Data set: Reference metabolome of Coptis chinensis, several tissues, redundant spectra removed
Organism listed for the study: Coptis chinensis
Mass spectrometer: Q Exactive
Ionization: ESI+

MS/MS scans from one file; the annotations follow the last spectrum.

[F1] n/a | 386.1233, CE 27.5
340.1179 100 C19H18NO5+ loss of CH2O2
308.0916 81 C18H14NO4+ loss of C2H6O3
204.0656 58 C11H10NO3+
176.0707 36 C10H10NO2+
280.0968 34 C17H14NO3+
309.0993 18 C18H15NO4+•
265.0733 17 C16H11NO3+•
325.0948 12 C18H15NO5+•
294.0759 12 C17H12NO4+ loss of C3H8O3
310.0721 11 C17H12NO5+ loss of C3H8O2
251.0935 10 C16H13NO2+•
324.0878 10 C18H14NO5+ loss of C2H6O2
386.1234 6 precursor
358.1289 5 C19H20NO6+ loss of CO
296.0917 4
307.0840 3
[F2] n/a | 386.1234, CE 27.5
386.1228 100 precursor
368.1130 90 C20H18NO6+ loss of H2O
58.0661 31 C3H8N+
338.0660 29 C18H12NO6+ loss of C2H8O
309.1123 25 C19H17O4+ loss of CH3NO3
311.0786 16 C17H13NO5+•
176.0711 12 C10H10NO2+
340.1176 12 C19H18NO5+ loss of CH2O2
310.0711 10 C17H12NO5+ loss of C3H8O2
353.0886 10 C19H15NO6+•
294.0888 8
341.1382 8
324.0872 8 C18H14NO5+ loss of C2H6O2
277.0850 8 C18H13O3+
325.0945 6
165.0544 5 C9H9O3+
296.0934 5
326.1117 5
239.0940 4
249.0911 4 C17H13O2+
284.0909 4 C16H14NO4+
312.0871 4 C17H14NO5+ loss of C3H6O2
335.0780 4
282.0763 4
310.1081 3
336.0867 3
354.1703 3
298.1084 3
308.0914 3
270.0757 3
[F3] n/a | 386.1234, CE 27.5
386.1228 100 precursor
368.1130 90 C20H18NO6+ loss of H2O
58.0661 31 C3H8N+
338.0660 29 C18H12NO6+ loss of C2H8O
309.1123 25 C19H17O4+ loss of CH3NO3
311.0786 16 C17H13NO5+•
176.0711 12 C10H10NO2+
340.1176 12 C19H18NO5+ loss of CH2O2
310.0711 10 C17H12NO5+ loss of C3H8O2
353.0886 10 C19H15NO6+•
294.0888 8
341.1382 8
324.0872 8 C18H14NO5+ loss of C2H6O2
277.0850 8 C18H13O3+
325.0945 6
165.0544 5 C9H9O3+
296.0934 5
326.1117 5
239.0940 4
249.0911 4 C17H13O2+
284.0909 4 C16H14NO4+
312.0871 4 C17H14NO5+ loss of C3H6O2
335.0780 4
282.0763 4
310.1081 3
336.0867 3
354.1703 3
298.1084 3
308.0914 3
270.0757 3
[F4] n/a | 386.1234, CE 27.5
193.0498 100 C10H9O4+
386.1262 18 precursor
163.0392 6 C9H7O3+
192.0654 2
336.0506 2
[F5] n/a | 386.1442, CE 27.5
207.0652 100 C11H11O4+
175.0390 68 C10H7O3+
126.0552 34 C6H8NO2+
108.0448 30 C6H6NO+
368.1345 29 C17H22NO8+ loss of H2O
147.0440 19 C9H7O2+
119.0493 12 C8H7O+
270.1125 11 C16H16NO3+
351.1068 7 C17H19O8+ loss of H2O + NH3
81.0342 7 C5H5O+
98.0606 7 C5H8NO+
109.0287 6 C6H5O2+
350.1232 6 C17H20NO7+ loss of 2 H2O
298.1081 5
127.0393 5 C6H7O3+
121.0653 5 C8H9O+
80.0502 4 C5H6N+
91.0549 4
99.0446 3
70.0659 3
72.0451 3
58.0661 3
144.0659 3
[F6] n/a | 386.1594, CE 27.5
386.1598 100 precursor
312.1228 83 C18H18NO4+ loss of C3H6O2
297.0996 42 C17H15NO4+•
324.0865 28 C18H14NO5+ loss of C3H10O
339.1106 15 C19H17NO5+•
311.1147 8 C18H17NO4+•
354.1327 7 C20H20NO5+ loss of CH4O
282.1125 5 C17H16NO3+
356.1125 5 C19H18NO6+ loss of C2H6
308.0920 5 C18H14NO4+ loss of C3H10O2
300.0892 4
296.0922 3
279.0896 3
338.1024 2
[F7] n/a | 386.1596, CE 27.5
386.1601 100 precursor
312.1226 67 C18H18NO4+ loss of C3H6O2
297.0990 31 C17H15NO4+•
324.0870 24 C18H14NO5+ loss of C3H10O
339.1096 21 C19H17NO5+•
279.0888 12 C17H13NO3+•
282.1121 7 C17H16NO3+
294.1126 7 C18H16NO3+ loss of C3H8O3
311.1152 7 C18H17NO4+•
354.1327 6 C20H20NO5+ loss of CH4O
266.0821 5 C16H12NO3+
280.0968 3 C17H14NO3+
308.0924 3 C18H14NO4+ loss of C3H10O2
300.0875 3 C16H14NO5+ loss of C5H10O
356.1136 3 C19H18NO6+ loss of C2H6
296.0921 2
298.1071 1
[F8] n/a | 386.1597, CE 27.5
386.1600 100 precursor
279.0888 47 C17H13NO3+•
339.1100 32 C19H17NO5+•
294.1123 29 C18H16NO3+ loss of C3H8O3
280.0969 20 C17H14NO3+
266.0811 19 C16H12NO3+
324.0866 9 C18H14NO5+ loss of C3H10O
338.1017 8 C19H16NO5+ loss of C2H8O
312.1230 7 C18H18NO4+ loss of C3H6O2
307.0837 7 C18H13NO4+•
354.1342 7 C20H20NO5+ loss of CH4O
262.0863 6
322.1071 6 C19H16NO4+ loss of C2H8O2
250.0850 4
306.0750 4 C18H12NO4+ loss of C3H12O2
311.1156 4
264.0663 3
321.0997 3
295.1217 3
251.0942 2
298.1075 2 C17H16NO4+ loss of C4H8O2
371.1376 2
233.0838 2
336.1240 2 C20H18NO4+ loss of CH6O2
326.1381 1
296.0920 1
339.0689 1
58.0662 1
238.0864 1
278.0810 1
[F9] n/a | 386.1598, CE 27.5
386.1599 100 precursor
312.1228 70 C18H18NO4+ loss of C3H6O2
297.0994 32 C17H15NO4+•
324.0861 24 C18H14NO5+ loss of C3H10O
339.1099 17 C19H17NO5+•
279.0887 9 C17H13NO3+•
311.1142 8 C18H17NO4+•
294.1128 6 C18H16NO3+ loss of C3H8O3
354.1330 5 C20H20NO5+ loss of CH4O
280.0968 4 C17H14NO3+
282.1136 4 C17H16NO3+
356.1133 4 C19H18NO6+ loss of C2H6
266.0816 3 C16H12NO3+
296.0923 3 C17H14NO4+ loss of C4H10O2
308.0924 3 C18H14NO4+ loss of C3H10O2
300.0864 3
[F10] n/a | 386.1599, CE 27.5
386.1597 100 precursor
151.0755 18 C9H11O2+
208.0969 13 C11H14NO3+
191.0940 11 C11H13NO2+•
190.0865 9 C11H12NO2+
368.1487 9 C21H22NO5+ loss of H2O
355.1169 8 C20H19O6+ loss of CH5N
312.1241 6 C18H18NO4+ loss of C3H6O2
179.0701 5 C10H11O3+
177.0541 5 C10H9O3+
85.0290 5 C4H5O2+
58.0660 4 C3H8N+
192.1016 4 C11H14NO2+
309.1118 4 C19H17O4+ loss of C2H7NO2
297.1063 3
324.0863 3 C18H14NO5+ loss of C3H10O
319.0967 3 C20H15O4+ loss of CH9NO2
97.0289 2 C5H5O2+
205.0499 2 C11H9O4+
277.0882 1
119.0494 1 C8H7O+
137.0597 1 C8H9O2+
224.0554 1 C10H10NO5+
265.0856 1 C17H13O3+
145.0498 1 C6H9O4+
338.1017 1 C19H16NO5+ loss of C2H8O
91.0550 1 C7H7+
206.0817 1 C11H12NO3+
335.1124 1
69.0342 1 C4H5O+
249.0895 1
281.0803 1 C17H13O4+
281.1168 1 C18H17O3+
73.0291 1 C3H5O2+
127.0393 1 C6H7O3+
176.0713 1 C10H10NO2+
[F11] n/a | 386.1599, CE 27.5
386.1602 100 precursor
312.1230 48 C18H18NO4+ loss of C3H6O2
297.0997 26 C17H15NO4+•
279.0891 20 C17H13NO3+•
339.1103 20 C19H17NO5+•
324.0865 19 C18H14NO5+ loss of C3H10O
294.1120 12 C18H16NO3+ loss of C3H8O3
266.0817 9 C16H12NO3+
280.0973 9 C17H14NO3+
311.1147 6 C18H17NO4+•
354.1347 5 C20H20NO5+ loss of CH4O
356.1134 4 C19H18NO6+ loss of C2H6
308.0924 4 C18H14NO4+ loss of C3H10O2
338.1028 4 C19H16NO5+ loss of C2H8O
307.0840 3
282.1128 3 C17H16NO3+
322.1080 3 C19H16NO4+ loss of C2H8O2
262.0867 3
296.0920 3 C17H14NO4+ loss of C4H10O2
250.0861 2 C16H12NO2+
300.0867 2 C16H14NO5+ loss of C5H10O
321.0987 2
264.0659 1
306.0751 1
[F12] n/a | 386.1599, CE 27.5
386.1613 100 precursor
312.1227 88 C18H18NO4+ loss of C3H6O2
297.0994 41 C17H15NO4+•
324.0863 25 C18H14NO5+ loss of C3H10O
339.1106 16 C19H17NO5+•
311.1153 10 C18H17NO4+•
356.1125 7 C19H18NO6+ loss of C2H6
354.1329 6 C20H20NO5+ loss of CH4O
308.0919 5 C18H14NO4+ loss of C3H10O2
282.1129 5 C17H16NO3+
279.0895 4
300.0876 4 C16H14NO5+ loss of C5H10O
310.1086 4
296.0942 3
58.0661 2
[F13] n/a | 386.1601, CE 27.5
386.1600 100 precursor
312.1229 86 C18H18NO4+ loss of C3H6O2
297.0994 48 C17H15NO4+•
324.0863 28 C18H14NO5+ loss of C3H10O
339.1097 14 C19H17NO5+•
311.1156 9 C18H17NO4+•
356.1132 6 C19H18NO6+ loss of C2H6
282.1126 5 C17H16NO3+
308.0918 4 C18H14NO4+ loss of C3H10O2
300.0867 4 C16H14NO5+ loss of C5H10O
354.1332 4 C20H20NO5+ loss of CH4O
296.0926 3
[F14] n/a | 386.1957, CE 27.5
222.1125 100 C12H16NO3+
386.1962 45 precursor
207.0886 8
189.0788 4
[F15] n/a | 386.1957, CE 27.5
206.1176 100 C12H16NO2+
386.1967 50 precursor
191.0937 2
[F16] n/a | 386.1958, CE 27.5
206.1176 100 C12H16NO2+
386.1968 52 precursor
191.0942 2
[F17] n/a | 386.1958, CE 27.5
206.1176 100 C12H16NO2+
386.1968 52 precursor
191.0942 2
[F18] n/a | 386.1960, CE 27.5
222.1125 100 C12H16NO3+
386.1963 46 precursor
207.0890 6
189.0788 3
161.0835 3

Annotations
F1 (386.1233): C20H20NO7+; most likely C20H19NO7 as [M+H]+. No structure assigned.
F2 (386.1234): C20H20NO7+; most likely C20H19NO7 as [M+H]+. No structure assigned. (p = 0.94)
F3 (386.1234): C20H20NO7+; most likely C20H19NO7 as [M+H]+. No structure assigned. (p = 0.94)
F4 (386.1234): Ion formula C20H20NO7+; adduct and structure open. (p = 0.99)
F5 (386.1442): C17H24NO9+; most likely C17H23NO9 as [M+H]+. No structure assigned.
F6 (386.1594): C21H24NO6+; most likely C21H23NO6 as [M+H]+. No structure assigned. (p = 0.73)
F7 (386.1596): Ion formula C21H24NO6+; adduct and structure open.
F8 (386.1597): Ion formula C21H24NO6+; adduct and structure open. (p = 0.99)
F9 (386.1598): Ion formula C21H24NO6+; adduct and structure open. (p = 0.96)
F10 (386.1599): C21H24NO6+; most likely C21H23NO6 as [M+H]+. No structure assigned. (p = 0.96)
F11 (386.1599): Ion formula C21H24NO6+; adduct and structure open. (p = 0.96)
F12 (386.1599): C21H24NO6+; most likely C21H23NO6 as [M+H]+. No structure assigned.
F13 (386.1601): Ion formula C21H24NO6+; adduct and structure open. (p = 0.96)
F14 (386.1957): Ion formula C22H28NO5+; adduct and structure open. Class: Protoberberine alkaloids and derivatives.
Ranked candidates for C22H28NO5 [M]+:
- COc1cc2c(c(O)c1OC)C1Cc3ccc(OC)c(OC)c3C[N+]1(C)CC2 (6%)
- N-Methylthaicanine, COc1cc2c(c(O)c1OC)CC[N+]1(C)Cc3c(ccc(OC)c3OC)CC21 (5%)
- none of these (89%)
F15 (386.1957): Ion formula C22H28NO5+; adduct and structure open.
F16 (386.1958): Ion formula C22H28NO5+; adduct and structure open.
F17 (386.1958): Ion formula C22H28NO5+; adduct and structure open.
F18 (386.1960): Ion formula C22H28NO5+; adduct and structure open. Class: Protoberberine alkaloids and derivatives.
